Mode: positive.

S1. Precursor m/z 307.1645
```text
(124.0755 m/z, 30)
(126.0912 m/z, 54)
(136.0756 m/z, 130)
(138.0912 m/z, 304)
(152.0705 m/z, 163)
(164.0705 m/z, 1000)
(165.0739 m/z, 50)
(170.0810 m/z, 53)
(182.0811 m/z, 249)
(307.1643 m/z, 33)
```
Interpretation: Ion formula C16H23N2O4+; adduct and structure open. Estimated probability 0.99. Observed at 128 s.
Fragment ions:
- 307.1643: C16H23N2O4+ (precursor)
- 182.0811: C9H12NO3+
- 170.0810: C8H12NO3+
- 164.0705: C9H10NO2+
- 152.0705: C8H10NO2+
- 138.0912: C8H12NO+
- 136.0756: C8H10NO+
- 126.0912: C7H12NO+

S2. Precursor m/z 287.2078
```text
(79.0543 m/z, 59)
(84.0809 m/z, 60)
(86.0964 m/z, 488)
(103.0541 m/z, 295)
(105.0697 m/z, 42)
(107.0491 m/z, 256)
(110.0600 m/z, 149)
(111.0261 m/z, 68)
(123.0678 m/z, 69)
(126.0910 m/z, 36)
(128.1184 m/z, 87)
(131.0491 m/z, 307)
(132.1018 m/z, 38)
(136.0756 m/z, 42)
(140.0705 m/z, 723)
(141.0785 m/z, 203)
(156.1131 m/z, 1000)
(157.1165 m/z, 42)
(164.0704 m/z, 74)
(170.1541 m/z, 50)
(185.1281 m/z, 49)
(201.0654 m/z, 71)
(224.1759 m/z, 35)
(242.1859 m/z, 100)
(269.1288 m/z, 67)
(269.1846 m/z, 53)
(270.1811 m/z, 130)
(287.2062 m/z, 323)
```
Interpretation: Formula only (level 4): C13H26N4O3, [M+H]+. Observed at 128 s.
Fragment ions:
- 287.2062: C13H27N4O3+ (precursor)
- 270.1811: C13H24N3O3+ (loss of NH3)
- 242.1859: C12H24N3O2+ (loss of CH3NO)
- 185.1281: C9H17N2O2+
- 170.1541: C10H20NO+
- 156.1131: C7H14N3O+
- 140.0705: C7H10NO2+
- 136.0756: C8H10NO+
- 131.0491: C9H7O+
- 128.1184: C6H14N3+
- 110.0600: C6H8NO+
- 107.0491: C7H7O+
- 105.0697: C8H9+
- 103.0541: C8H7+
- 86.0964: C5H12N+
- 84.0809: C5H10N+
- 79.0543: C6H7+

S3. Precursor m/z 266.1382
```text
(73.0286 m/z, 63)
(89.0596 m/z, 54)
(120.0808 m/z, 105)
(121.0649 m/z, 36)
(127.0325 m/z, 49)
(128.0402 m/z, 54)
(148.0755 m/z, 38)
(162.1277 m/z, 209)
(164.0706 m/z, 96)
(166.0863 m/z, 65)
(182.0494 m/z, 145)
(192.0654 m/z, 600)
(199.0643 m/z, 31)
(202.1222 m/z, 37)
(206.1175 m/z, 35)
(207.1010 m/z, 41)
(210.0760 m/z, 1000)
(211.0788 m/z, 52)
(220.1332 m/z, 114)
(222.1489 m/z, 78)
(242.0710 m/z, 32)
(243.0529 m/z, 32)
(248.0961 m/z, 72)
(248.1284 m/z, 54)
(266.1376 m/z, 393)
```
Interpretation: Ion formula C14H20NO4+; adduct and structure open. Estimated probability 1.00. Observed at 128 s.
Fragment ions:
- 266.1376: C14H20NO4+ (precursor)
- 248.1284: C14H18NO3+ (loss of H2O)
- 222.1489: C13H20NO2+ (loss of CO2)
- 220.1332: C13H18NO2+ (loss of CH2O2)
- 210.0760: C10H12NO4+ (loss of C4H8)
- 207.1010: C12H15O3+ (loss of C2H5NO)
- 192.0654: C10H10NO3+ (loss of C4H10O)
- 166.0863: C9H12NO2+
- 164.0706: C9H10NO2+
- 162.1277: C11H16N+
- 120.0808: C8H10N+
- 73.0286: C3H5O2+

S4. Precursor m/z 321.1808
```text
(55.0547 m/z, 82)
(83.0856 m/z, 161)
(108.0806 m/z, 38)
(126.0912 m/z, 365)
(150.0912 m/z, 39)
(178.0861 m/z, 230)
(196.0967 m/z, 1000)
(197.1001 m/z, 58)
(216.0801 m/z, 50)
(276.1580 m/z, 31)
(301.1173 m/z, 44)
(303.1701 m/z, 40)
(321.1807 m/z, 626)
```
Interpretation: Tentative composition C17H25N2O4+. Estimated probability 0.81. Observed at 134 s.
Fragment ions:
- 321.1807: C17H25N2O4+ (precursor)
- 196.0967: C10H14NO3+
- 178.0861: C10H12NO2+
- 126.0912: C7H12NO+
- 83.0856: C6H11+
- 55.0547: C4H7+

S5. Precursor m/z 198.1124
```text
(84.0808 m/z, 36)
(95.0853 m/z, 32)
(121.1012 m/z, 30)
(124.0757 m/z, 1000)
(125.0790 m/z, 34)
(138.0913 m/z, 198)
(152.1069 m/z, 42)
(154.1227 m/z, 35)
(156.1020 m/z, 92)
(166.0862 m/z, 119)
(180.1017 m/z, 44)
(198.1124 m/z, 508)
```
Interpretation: Ion C10H16NO3+, likely [M+H]+ of C10H15NO3; structure open. Estimated probability 0.71. Observed at 135 s.
Fragment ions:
- 198.1124: C10H16NO3+ (precursor)
- 180.1017: C10H14NO2+ (loss of H2O)
- 166.0862: C9H12NO2+ (loss of CH4O)
- 156.1020: C8H14NO2+ (loss of C2H2O)
- 152.1069: C9H14NO+ (loss of CH2O2)
- 138.0913: C8H12NO+ (loss of C2H4O2)
- 124.0757: C7H10NO+ (loss of C3H6O2)

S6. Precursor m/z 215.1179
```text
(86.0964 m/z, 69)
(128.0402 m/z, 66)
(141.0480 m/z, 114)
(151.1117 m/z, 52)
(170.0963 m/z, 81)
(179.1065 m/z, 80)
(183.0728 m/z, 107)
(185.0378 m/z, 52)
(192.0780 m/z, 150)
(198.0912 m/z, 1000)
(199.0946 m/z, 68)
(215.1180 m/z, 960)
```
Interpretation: Ion C13H15N2O+, likely [M+H]+ of C13H14N2O; structure open. Estimated probability 0.93. Observed at 138 s.
Fragment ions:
- 215.1180: C13H15N2O+ (precursor)
- 198.0912: C13H12NO+ (loss of NH3)
- 170.0963: C12H12N+ (loss of CH3NO)

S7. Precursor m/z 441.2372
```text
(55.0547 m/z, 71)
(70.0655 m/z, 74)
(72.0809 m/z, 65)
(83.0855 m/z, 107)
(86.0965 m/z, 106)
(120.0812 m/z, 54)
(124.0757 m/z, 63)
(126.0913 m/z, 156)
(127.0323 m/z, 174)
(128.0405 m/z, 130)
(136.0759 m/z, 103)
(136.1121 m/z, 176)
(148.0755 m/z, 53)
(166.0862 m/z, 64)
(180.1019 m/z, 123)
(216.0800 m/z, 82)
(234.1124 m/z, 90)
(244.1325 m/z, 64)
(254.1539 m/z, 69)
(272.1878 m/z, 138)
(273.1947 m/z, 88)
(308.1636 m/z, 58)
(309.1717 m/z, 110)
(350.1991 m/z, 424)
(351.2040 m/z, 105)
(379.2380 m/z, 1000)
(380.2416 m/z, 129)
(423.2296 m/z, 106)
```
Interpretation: Ion C25H33N2O5+, likely [M+H]+ of C25H32N2O5; structure open. Estimated probability 0.76. Observed at 140 s.
Fragment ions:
- 423.2296: C25H31N2O4+ (loss of H2O)
- 379.2380: C24H31N2O2+ (loss of CH2O3)
- 350.1991: C22H26N2O2+•
- 309.1717: C20H23NO2+•
- 308.1636: C20H22NO2+
- 272.1878: C17H24N2O+•
- 254.1539: C17H20NO+
- 244.1325: C15H18NO2+
- 234.1124: C13H16NO3+
- 216.0800: C16H10N+
- 180.1019: C10H14NO2+
- 166.0862: C9H12NO2+
- 148.0755: C9H10NO+
- 136.1121: C9H14N+
- 136.0759: C8H10NO+
- 126.0913: C7H12NO+
- 124.0757: C7H10NO+
- 120.0812: C8H10N+
- 86.0965: C5H12N+
- 83.0855: C6H11+
- 72.0809: C4H10N+
- 70.0655: C4H8N+
- 55.0547: C4H7+

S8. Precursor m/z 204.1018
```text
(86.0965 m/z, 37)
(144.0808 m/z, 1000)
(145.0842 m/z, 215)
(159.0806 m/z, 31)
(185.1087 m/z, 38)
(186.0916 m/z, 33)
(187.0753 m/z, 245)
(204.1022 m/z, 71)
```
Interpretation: Ion formula C12H14NO2+; adduct and structure open. Class: Indoles and derivatives. Estimated probability 0.99. Observed at 142 s.
Fragment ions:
- 204.1022: C12H14NO2+ (precursor)
- 187.0753: C12H11O2+ (loss of NH3)
- 144.0808: C10H10N+ (loss of C2H4O2)

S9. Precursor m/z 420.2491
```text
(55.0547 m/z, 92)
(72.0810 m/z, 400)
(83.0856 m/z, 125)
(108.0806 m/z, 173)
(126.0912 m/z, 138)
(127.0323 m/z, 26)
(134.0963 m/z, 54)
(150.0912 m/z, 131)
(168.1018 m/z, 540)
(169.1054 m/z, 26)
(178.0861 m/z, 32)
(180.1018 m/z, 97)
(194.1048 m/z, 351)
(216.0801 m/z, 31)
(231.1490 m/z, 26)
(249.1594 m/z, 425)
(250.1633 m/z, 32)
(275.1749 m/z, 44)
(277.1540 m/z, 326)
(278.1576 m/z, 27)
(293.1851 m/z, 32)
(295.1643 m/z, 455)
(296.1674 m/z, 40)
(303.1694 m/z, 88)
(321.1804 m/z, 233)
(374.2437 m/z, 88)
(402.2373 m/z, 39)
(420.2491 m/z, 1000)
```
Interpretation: Ion formula C22H34N3O5+; adduct and structure open. Estimated probability 0.98. Observed at 143 s.
Fragment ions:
- 420.2491: C22H34N3O5+ (precursor)
- 402.2373: C22H32N3O4+ (loss of H2O)
- 374.2437: C21H32N3O3+ (loss of CH2O2)
- 321.1804: C17H25N2O4+ (loss of C5H9NO)
- 303.1694: C17H23N2O3+
- 295.1643: C15H23N2O4+
- 293.1851: C16H25N2O3+
- 277.1540: C15H21N2O3+
- 275.1749: C16H23N2O2+
- 249.1594: C14H21N2O2+
- 231.1490: C14H19N2O+
- 216.0801: C16H10N+
- 194.1048: C10H14N2O2+•
- 180.1018: C10H14NO2+
- 178.0861: C10H12NO2+
- 168.1018: C9H14NO2+
- 150.0912: C9H12NO+
- 134.0963: C9H12N+
- 126.0912: C7H12NO+
- 108.0806: C7H10N+
- 83.0856: C6H11+
- 72.0810: C4H10N+
- 55.0547: C4H7+

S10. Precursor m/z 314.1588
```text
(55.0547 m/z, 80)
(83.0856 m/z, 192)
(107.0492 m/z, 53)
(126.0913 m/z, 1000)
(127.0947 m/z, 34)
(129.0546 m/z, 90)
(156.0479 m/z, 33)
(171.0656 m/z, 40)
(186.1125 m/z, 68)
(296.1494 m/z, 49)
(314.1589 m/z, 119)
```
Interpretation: Ion formula C15H24NO6+; adduct and structure open. Estimated probability 0.98. Observed at 145 s.
Fragment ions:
- 314.1589: C15H24NO6+ (precursor)
- 296.1494: C15H22NO5+ (loss of H2O)
- 186.1125: C9H16NO3+
- 129.0546: C6H9O3+
- 126.0913: C7H12NO+
- 107.0492: C7H7O+
- 83.0856: C6H11+
- 55.0547: C4H7+

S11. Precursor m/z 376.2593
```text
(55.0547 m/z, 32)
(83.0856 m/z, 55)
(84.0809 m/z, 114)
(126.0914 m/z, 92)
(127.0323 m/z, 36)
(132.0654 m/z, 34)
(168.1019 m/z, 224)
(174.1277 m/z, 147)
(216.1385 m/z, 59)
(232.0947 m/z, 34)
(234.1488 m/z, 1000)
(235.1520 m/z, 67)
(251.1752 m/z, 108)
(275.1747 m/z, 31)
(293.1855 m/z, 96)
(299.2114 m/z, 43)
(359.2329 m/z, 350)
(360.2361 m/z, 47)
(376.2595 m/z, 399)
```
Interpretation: Ion C21H34N3O3+, likely [M+H]+ of C21H33N3O3; structure open. Estimated probability 0.92. Observed at 145 s.
Fragment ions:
- 376.2595: C21H34N3O3+ (precursor)
- 359.2329: C21H31N2O3+ (loss of NH3)
- 299.2114: C19H27N2O+ (loss of C2H7NO2)
- 293.1855: C16H25N2O3+ (loss of C5H9N)
- 251.1752: C14H23N2O2+
- 234.1488: C14H20NO2+
- 216.1385: C14H18NO+
- 174.1277: C12H16N+
- 168.1019: C9H14NO2+
- 126.0914: C7H12NO+
- 84.0809: C5H10N+
- 83.0856: C6H11+

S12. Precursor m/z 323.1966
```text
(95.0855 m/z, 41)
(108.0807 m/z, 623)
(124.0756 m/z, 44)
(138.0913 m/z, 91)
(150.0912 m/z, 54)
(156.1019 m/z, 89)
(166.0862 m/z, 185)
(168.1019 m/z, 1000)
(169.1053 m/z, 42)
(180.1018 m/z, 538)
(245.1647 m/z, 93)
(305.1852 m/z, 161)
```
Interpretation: Tentative composition C17H27N2O4+. Estimated probability 0.64. Observed at 145 s.
Fragment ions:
- 305.1852: C17H25N2O3+ (loss of H2O)
- 245.1647: C15H21N2O+ (loss of C2H6O3)
- 180.1018: C10H14NO2+
- 168.1019: C9H14NO2+
- 166.0862: C9H12NO2+
- 156.1019: C8H14NO2+
- 150.0912: C9H12NO+
- 138.0913: C8H12NO+
- 124.0756: C7H10NO+
- 108.0807: C7H10N+
- 95.0855: C7H11+

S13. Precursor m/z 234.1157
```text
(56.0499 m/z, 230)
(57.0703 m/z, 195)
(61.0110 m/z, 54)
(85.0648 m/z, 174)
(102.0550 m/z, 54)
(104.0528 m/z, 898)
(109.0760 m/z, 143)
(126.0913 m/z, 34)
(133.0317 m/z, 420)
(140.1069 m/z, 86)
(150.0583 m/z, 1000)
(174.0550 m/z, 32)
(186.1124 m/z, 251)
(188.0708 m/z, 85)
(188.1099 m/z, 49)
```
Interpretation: Ion C10H20NO3S+, likely [M+H]+ of C10H19NO3S; structure open. Class: Carboxylic acids and derivatives. Estimated probability 0.97. Observed at 146 s.
Fragment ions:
- 188.1099: C9H18NOS+ (loss of CH2O2)
- 186.1124: C9H16NO3+ (loss of CH4S)
- 150.0583: C5H12NO2S+ (loss of C5H8O)
- 140.1069: C8H14NO+ (loss of C2H6O2S)
- 133.0317: C5H9O2S+
- 104.0528: C4H10NS+
- 102.0550: C4H8NO2+
- 85.0648: C5H9O+
- 61.0110: C2H5S+
- 57.0703: C4H9+
- 56.0499: C3H6N+

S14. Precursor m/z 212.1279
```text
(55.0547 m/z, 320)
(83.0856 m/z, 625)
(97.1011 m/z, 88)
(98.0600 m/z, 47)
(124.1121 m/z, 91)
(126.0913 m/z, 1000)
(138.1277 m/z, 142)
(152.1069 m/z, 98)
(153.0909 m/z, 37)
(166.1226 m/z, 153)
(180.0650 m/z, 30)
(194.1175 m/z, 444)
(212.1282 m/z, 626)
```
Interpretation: Ion formula C11H18NO3+; adduct and structure open. Estimated probability 1.00. Observed at 147 s.
Fragment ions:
- 212.1282: C11H18NO3+ (precursor)
- 194.1175: C11H16NO2+ (loss of H2O)
- 166.1226: C10H16NO+ (loss of CH2O2)
- 152.1069: C9H14NO+ (loss of C2H4O2)
- 138.1277: C9H16N+ (loss of C2H2O3)
- 126.0913: C7H12NO+ (loss of C4H6O2)
- 124.1121: C8H14N+ (loss of C3H4O3)
- 98.0600: C5H8NO+
- 97.1011: C7H13+
- 83.0856: C6H11+
- 55.0547: C4H7+

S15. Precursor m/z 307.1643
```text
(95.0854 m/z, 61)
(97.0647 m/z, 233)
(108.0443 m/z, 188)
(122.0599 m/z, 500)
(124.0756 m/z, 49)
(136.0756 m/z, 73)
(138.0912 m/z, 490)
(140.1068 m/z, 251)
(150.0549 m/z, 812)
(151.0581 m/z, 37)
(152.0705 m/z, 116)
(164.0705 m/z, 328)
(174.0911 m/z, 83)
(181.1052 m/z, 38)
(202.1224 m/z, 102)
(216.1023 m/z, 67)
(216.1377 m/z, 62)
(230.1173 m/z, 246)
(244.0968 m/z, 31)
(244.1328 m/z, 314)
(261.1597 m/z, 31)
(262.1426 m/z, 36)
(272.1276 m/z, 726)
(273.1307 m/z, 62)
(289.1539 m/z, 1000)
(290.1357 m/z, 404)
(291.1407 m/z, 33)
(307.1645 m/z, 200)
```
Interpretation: Ion formula C16H23N2O4+; adduct and structure open. Estimated probability 0.98. Observed at 148 s.
Fragment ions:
- 307.1645: C16H23N2O4+ (precursor)
- 289.1539: C16H21N2O3+ (loss of H2O)
- 272.1276: C16H18NO3+ (loss of H2O + NH3)
- 244.1328: C15H18NO2+ (loss of CH5NO2)
- 230.1173: C14H16NO2+ (loss of C2H7NO2)
- 216.1377: C14H18NO+ (loss of C2H5NO3)
- 216.1023: C13H14NO2+ (loss of C3H9NO2)
- 202.1224: C13H16NO+
- 174.0911: C11H12NO+
- 164.0705: C9H10NO2+
- 152.0705: C8H10NO2+
- 150.0549: C8H8NO2+
- 140.1068: C8H14NO+
- 138.0912: C8H12NO+
- 136.0756: C8H10NO+
- 124.0756: C7H10NO+
- 122.0599: C7H8NO+
- 108.0443: C6H6NO+
- 97.0647: C6H9O+
- 95.0854: C7H11+

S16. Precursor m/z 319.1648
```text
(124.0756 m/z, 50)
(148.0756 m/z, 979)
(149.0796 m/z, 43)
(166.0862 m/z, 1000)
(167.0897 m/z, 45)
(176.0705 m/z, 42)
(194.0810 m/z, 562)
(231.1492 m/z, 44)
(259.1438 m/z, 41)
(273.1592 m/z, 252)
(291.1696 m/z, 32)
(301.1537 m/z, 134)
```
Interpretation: Ion formula C17H23N2O4+; adduct and structure open. Estimated probability 1.00. Observed at 148 s.
Fragment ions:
- 301.1537: C17H21N2O3+ (loss of H2O)
- 273.1592: C16H21N2O2+ (loss of CH2O2)
- 259.1438: C15H19N2O2+ (loss of C2H4O2)
- 231.1492: C14H19N2O+ (loss of C3H4O3)
- 194.0810: C10H12NO3+
- 176.0705: C10H10NO2+
- 166.0862: C9H12NO2+
- 148.0756: C9H10NO+
- 124.0756: C7H10NO+

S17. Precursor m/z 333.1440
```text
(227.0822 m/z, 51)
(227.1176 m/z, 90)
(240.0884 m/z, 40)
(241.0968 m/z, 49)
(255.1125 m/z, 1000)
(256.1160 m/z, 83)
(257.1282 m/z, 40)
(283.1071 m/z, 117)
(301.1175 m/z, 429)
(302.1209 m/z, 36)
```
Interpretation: Ion C17H21N2O5+, likely [M+H]+ of C17H20N2O5; structure open. Estimated probability 0.99. Observed at 148 s.
Fragment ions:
- 301.1175: C16H17N2O4+ (loss of CH4O)
- 283.1071: C16H15N2O3+ (loss of CH6O2)
- 257.1282: C15H17N2O2+ (loss of C2H4O3)
- 255.1125: C15H15N2O2+ (loss of C2H6O3)
- 241.0968: C14H13N2O2+ (loss of C3H8O3)
- 227.1176: C14H15N2O+
- 227.0822: C13H11N2O2+

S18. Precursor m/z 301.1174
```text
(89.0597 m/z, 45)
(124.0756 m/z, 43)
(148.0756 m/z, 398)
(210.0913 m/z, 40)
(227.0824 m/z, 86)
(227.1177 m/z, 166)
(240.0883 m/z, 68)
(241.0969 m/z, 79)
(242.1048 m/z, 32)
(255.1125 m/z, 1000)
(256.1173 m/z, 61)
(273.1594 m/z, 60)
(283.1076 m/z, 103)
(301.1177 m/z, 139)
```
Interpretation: Ion formula C16H17N2O4+; adduct and structure open. Estimated probability 0.94. May be an in-source fragment of S17. Observed at 149 s.
Fragment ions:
- 301.1177: C16H17N2O4+ (precursor)
- 283.1076: C16H15N2O3+ (loss of H2O)
- 255.1125: C15H15N2O2+ (loss of CH2O2)
- 241.0969: C14H13N2O2+ (loss of C2H4O2)
- 227.1177: C14H15N2O+ (loss of C2H2O3)
- 227.0824: C13H11N2O2+ (loss of C3H6O2)
- 148.0756: C9H10NO+
- 124.0756: C7H10NO+

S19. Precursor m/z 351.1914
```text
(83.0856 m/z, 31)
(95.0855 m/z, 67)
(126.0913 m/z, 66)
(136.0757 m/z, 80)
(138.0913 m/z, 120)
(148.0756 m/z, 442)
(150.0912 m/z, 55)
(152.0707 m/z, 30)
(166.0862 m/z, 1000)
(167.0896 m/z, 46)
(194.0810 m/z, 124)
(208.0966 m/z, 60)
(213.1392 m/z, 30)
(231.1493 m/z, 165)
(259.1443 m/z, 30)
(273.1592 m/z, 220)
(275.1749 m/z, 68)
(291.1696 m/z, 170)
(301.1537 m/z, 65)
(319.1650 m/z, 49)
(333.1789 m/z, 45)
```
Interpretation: Tentative composition C18H27N2O5+. Estimated probability 0.64. Observed at 149 s.
Fragment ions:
- 319.1650: C17H23N2O4+ (loss of CH4O)
- 301.1537: C17H21N2O3+ (loss of CH6O2)
- 291.1696: C16H23N2O3+ (loss of C2H4O2)
- 275.1749: C16H23N2O2+ (loss of C2H4O3)
- 273.1592: C16H21N2O2+ (loss of C2H6O3)
- 231.1493: C14H19N2O+
- 208.0966: C11H14NO3+
- 194.0810: C10H12NO3+
- 166.0862: C9H12NO2+
- 150.0912: C9H12NO+
- 148.0756: C9H10NO+
- 138.0913: C8H12NO+
- 136.0757: C8H10NO+
- 126.0913: C7H12NO+
- 95.0855: C7H11+

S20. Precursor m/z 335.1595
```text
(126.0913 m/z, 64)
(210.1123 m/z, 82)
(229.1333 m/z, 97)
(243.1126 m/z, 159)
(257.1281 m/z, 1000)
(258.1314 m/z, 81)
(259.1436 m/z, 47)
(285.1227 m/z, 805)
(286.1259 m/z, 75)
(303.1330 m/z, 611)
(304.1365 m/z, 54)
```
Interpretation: Ion C17H23N2O5+, likely [M+H]+ of C17H22N2O5; structure open. Estimated probability 0.99. Observed at 152 s.
Fragment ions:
- 303.1330: C16H19N2O4+ (loss of CH4O)
- 285.1227: C16H17N2O3+ (loss of CH6O2)
- 259.1436: C15H19N2O2+ (loss of C2H4O3)
- 257.1281: C15H17N2O2+ (loss of C2H6O3)
- 243.1126: C14H15N2O2+ (loss of C3H8O3)
- 229.1333: C14H17N2O+
- 210.1123: C11H16NO3+
- 126.0913: C7H12NO+

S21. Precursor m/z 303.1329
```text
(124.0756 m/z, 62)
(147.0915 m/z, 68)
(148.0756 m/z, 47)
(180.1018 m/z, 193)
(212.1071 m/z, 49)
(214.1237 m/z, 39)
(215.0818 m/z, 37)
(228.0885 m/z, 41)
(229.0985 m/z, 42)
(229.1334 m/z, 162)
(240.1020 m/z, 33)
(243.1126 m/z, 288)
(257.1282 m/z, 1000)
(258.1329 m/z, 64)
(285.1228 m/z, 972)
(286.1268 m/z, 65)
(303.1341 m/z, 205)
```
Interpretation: Ion formula C16H19N2O4+; adduct and structure open. Estimated probability 1.00. May be an in-source fragment of S20. Observed at 152 s.
Fragment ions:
- 303.1341: C16H19N2O4+ (precursor)
- 285.1228: C16H17N2O3+ (loss of H2O)
- 257.1282: C15H17N2O2+ (loss of CH2O2)
- 243.1126: C14H15N2O2+ (loss of C2H4O2)
- 229.1334: C14H17N2O+ (loss of C2H2O3)
- 212.1071: C14H14NO+ (loss of C2H5NO3)
- 180.1018: C10H14NO2+
- 148.0756: C9H10NO+
- 147.0915: C9H11N2+
- 124.0756: C7H10NO+

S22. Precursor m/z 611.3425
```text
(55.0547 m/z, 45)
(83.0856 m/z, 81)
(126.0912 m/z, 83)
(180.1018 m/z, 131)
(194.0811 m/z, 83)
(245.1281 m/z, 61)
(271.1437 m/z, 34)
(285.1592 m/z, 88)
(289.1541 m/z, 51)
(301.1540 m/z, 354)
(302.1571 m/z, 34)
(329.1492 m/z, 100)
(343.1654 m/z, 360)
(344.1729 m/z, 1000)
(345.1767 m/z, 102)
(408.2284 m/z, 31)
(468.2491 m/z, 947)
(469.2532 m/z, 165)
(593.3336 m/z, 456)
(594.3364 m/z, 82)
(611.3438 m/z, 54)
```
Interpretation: Ion C33H47N4O7+, likely [M+H]+ of C33H46N4O7; structure open. Class: Tetrapyrroles and derivatives. Estimated probability 0.97. Observed at 152 s.
Fragment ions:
- 611.3438: C33H47N4O7+ (precursor)
- 593.3336: C33H45N4O6+ (loss of H2O)
- 468.2491: C26H34N3O5+
- 344.1729: C19H24N2O4+•
- 343.1654: C19H23N2O4+
- 329.1492: C18H21N2O4+
- 301.1540: C17H21N2O3+
- 289.1541: C16H21N2O3+
- 285.1592: C17H21N2O2+
- 245.1281: C14H17N2O2+
- 194.0811: C10H12NO3+
- 180.1018: C10H14NO2+
- 126.0912: C7H12NO+
- 83.0856: C6H11+
- 55.0547: C4H7+

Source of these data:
Source given for the study: environmental samples
Instrument: Q Exactive
Preparation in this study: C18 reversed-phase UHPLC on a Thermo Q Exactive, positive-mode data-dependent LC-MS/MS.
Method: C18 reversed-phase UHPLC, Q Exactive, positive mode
Data set: EMP 500 Metabolomics
